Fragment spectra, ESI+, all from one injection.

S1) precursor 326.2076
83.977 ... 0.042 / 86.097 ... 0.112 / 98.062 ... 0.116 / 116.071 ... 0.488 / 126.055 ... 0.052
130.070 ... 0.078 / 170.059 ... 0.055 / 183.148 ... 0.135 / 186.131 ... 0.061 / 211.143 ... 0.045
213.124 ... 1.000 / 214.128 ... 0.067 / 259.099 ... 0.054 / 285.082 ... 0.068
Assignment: C16H28N3O4+; most likely C16H27N3O4 as [M+H]+. No structure assigned. Retention 1.9 min.
Ranked candidates for C16H27N3O4 [M+H]+: 0.37 Ile-Pro-Pro, CCC(C)C(N)C(=O)N1CCCC1C(=O)N1CCCC1C(=O)O | 0.33 Leu-Pro-Pro, CC(C)CC(N)C(=O)N1CCCC1C(=O)N1CCCC1C(=O)O | 0.30 something else
Fragment ions: 213.124 C10H17N2O3+ | 211.143 C11H19N2O2+ | 183.148 C10H19N2O+ | 170.059 C11H8NO+ | 126.055 C6H8NO2+ | 116.071 C5H10NO2+ | 98.062 C5H8NO+ | 86.097 C5H12N+

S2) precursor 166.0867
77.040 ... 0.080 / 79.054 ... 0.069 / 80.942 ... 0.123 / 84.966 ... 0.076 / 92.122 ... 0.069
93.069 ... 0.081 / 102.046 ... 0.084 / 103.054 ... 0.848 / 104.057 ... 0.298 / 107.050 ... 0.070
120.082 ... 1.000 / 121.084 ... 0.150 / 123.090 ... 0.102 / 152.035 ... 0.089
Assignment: C9H12NO2+; most likely C9H11NO2 as [M+H]+. No structure assigned. Retention 2.0 min.
Ranked candidates for C9H11NO2 [M+H]+: 0.10 Phenylalanine, NC(Cc1ccccc1)C(=O)O | 0.90 something else
Fragment ions: 120.082 C8H10N+ (CH2O2 lost) | 107.050 C7H7O+ (C2H5NO lost) | 103.054 C8H7+ (CH5NO2 lost) | 93.069 C7H9+ (C2H3NO2 lost) | 79.054 C6H7+ (C3H5NO2 lost) | 77.040 C6H5+ (C3H7NO2 lost)

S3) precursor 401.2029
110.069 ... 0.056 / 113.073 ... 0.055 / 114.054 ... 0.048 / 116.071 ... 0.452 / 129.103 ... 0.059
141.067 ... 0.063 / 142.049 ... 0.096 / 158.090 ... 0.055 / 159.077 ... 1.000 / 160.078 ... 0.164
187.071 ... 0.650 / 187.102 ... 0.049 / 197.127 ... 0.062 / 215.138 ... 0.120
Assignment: C17H29N4O7+; most likely C17H28N4O7 as [M+H]+. No structure assigned. Retention 2.2 min.
Fragment ions: 215.138 C10H19N2O3+ | 197.127 C10H17N2O2+ | 187.071 C7H11N2O4+ | 159.077 C6H11N2O3+ | 142.049 C6H8NO3+ | 141.067 C6H9N2O2+ | 129.103 C6H13N2O+ | 116.071 C5H10NO2+ | 114.054 C5H8NO2+

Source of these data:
Source given for the study: environmental samples
Mass spectrometer: maXis
Preparation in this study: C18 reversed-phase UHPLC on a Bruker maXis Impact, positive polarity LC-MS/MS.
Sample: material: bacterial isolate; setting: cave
Title: Cave Bacteria Metabolic Profiling
